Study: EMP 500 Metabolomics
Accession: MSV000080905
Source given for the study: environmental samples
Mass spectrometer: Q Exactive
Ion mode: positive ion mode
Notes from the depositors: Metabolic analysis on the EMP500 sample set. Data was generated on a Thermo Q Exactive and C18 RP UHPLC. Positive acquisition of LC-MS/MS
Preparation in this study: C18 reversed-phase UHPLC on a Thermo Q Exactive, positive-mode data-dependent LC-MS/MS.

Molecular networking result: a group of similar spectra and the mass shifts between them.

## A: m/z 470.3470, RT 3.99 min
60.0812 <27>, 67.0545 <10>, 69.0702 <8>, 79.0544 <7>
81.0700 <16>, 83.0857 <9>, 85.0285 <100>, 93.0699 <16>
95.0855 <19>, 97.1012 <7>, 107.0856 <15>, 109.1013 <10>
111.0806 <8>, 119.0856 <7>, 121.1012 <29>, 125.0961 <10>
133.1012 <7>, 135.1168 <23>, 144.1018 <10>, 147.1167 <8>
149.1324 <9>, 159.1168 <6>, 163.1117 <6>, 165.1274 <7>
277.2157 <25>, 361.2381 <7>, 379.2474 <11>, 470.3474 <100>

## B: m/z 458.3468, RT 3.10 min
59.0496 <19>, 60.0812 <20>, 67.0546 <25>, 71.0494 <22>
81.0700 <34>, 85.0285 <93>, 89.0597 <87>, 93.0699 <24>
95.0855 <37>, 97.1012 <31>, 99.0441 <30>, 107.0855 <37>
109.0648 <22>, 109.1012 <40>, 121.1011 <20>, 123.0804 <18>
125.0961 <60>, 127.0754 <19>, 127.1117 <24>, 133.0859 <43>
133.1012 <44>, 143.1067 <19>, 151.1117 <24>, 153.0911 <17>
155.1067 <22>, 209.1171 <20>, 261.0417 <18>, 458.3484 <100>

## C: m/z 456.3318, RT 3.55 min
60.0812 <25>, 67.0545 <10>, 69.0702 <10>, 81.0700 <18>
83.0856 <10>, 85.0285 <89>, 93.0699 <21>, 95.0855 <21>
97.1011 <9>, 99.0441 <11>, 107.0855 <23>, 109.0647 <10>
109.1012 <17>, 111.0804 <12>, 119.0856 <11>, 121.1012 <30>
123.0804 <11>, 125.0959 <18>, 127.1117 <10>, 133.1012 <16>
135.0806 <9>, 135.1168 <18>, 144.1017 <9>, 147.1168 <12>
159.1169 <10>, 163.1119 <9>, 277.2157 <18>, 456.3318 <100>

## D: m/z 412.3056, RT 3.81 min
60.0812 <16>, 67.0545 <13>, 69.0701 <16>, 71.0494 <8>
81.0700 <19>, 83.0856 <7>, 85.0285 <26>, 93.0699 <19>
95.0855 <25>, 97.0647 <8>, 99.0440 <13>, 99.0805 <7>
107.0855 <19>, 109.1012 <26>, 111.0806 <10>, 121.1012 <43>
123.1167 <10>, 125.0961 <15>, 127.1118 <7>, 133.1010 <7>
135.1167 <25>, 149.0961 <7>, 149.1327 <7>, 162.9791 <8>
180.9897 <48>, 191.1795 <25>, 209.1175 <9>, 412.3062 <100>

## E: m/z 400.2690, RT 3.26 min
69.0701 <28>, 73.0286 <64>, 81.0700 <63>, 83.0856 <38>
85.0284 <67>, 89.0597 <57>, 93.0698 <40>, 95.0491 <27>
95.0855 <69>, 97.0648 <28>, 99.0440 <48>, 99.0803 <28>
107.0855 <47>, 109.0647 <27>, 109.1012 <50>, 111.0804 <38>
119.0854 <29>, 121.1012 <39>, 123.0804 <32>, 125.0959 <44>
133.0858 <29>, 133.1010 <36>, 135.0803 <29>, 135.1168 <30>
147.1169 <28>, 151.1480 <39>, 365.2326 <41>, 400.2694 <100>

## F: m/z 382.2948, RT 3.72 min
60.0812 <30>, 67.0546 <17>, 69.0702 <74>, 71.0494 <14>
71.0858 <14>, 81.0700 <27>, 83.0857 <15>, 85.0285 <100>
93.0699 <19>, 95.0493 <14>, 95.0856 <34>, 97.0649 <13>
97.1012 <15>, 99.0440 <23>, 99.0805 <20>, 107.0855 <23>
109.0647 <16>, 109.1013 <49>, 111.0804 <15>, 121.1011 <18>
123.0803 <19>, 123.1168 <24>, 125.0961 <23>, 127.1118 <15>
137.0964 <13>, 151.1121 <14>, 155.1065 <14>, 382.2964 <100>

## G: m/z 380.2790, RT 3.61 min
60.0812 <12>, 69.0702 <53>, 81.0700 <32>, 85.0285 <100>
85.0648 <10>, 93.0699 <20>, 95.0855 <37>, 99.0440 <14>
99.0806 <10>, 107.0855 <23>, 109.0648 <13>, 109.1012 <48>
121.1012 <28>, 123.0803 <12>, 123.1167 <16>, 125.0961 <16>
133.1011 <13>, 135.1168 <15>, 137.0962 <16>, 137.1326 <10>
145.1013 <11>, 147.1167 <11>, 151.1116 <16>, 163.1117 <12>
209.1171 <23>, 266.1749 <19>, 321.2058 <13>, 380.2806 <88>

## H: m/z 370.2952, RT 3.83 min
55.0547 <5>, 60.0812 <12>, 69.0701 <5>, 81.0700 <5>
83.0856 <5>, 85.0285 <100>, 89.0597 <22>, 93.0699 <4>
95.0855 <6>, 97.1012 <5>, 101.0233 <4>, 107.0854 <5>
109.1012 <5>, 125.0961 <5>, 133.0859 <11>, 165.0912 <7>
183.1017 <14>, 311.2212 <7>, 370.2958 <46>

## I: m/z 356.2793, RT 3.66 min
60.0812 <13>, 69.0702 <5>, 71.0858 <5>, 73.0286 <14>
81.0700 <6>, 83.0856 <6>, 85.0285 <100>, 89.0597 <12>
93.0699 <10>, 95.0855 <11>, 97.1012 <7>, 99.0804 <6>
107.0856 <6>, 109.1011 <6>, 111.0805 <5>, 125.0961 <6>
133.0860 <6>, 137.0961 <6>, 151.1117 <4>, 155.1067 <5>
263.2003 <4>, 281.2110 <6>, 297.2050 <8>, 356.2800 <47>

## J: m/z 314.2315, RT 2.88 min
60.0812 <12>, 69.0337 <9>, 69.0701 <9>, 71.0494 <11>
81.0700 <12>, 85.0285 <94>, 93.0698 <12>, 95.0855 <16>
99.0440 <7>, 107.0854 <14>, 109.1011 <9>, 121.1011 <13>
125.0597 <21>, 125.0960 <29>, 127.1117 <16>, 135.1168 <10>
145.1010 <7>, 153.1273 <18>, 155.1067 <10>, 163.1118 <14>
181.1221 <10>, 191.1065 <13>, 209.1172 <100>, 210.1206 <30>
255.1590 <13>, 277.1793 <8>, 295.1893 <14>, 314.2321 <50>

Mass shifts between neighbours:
H - I: 14.0159 (+CH2)
F - I: 26.0154 (+C2H2)
F - G: 2.0157 (+H2)
C - F: 74.0370 (+C3H6O2)
B - F: 76.0520 (+C3H8O2)
D - F: 30.0108 (+CH2O)
A - F: 88.0522 (+C4H8O2)
G - J: 66.0475 (+C5H6)
C - E: 56.0627 (+C4H8)

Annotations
I: CAR 13:1, C20H37NO4, [M+H]+; acylcarnitine by its class-specific fragments. Double-bond position and branching are not determined.
H: acylcarnitine; CAR 14:1; C21H39NO4; [M+H]+.
F: Best ion formula, uncertain: C22H40NO4+.
G: Level 3: CAR 15:3 | C22H37NO4 | [M+H]+. Double-bond position and branching are not determined.
C: [M+H]+ of CAR 18:2;O2, C25H45NO6 (rule-based lipid annotation). The places of the oxygens and of any double bond are not determined.
B: Level 3: CAR 18:1;O2 | C25H47NO6 | [M+H]+. The places of the oxygens and of any double bond are not determined.
D: CAR 16:2;O, C23H41NO5, [M+H]+; acylcarnitine by its class-specific fragments.
A: Level 3: CAR 19:2;O2 | C26H47NO6 | [M+H]+.
J: acylcarnitine; CAR 10:1; C17H31NO4; [M+H]+.
E: acylcarnitine; CAR 14:2;O2; C21H37NO6; [M+H]+. Only the carbons, unsaturation and extra oxygens of the chain are known.
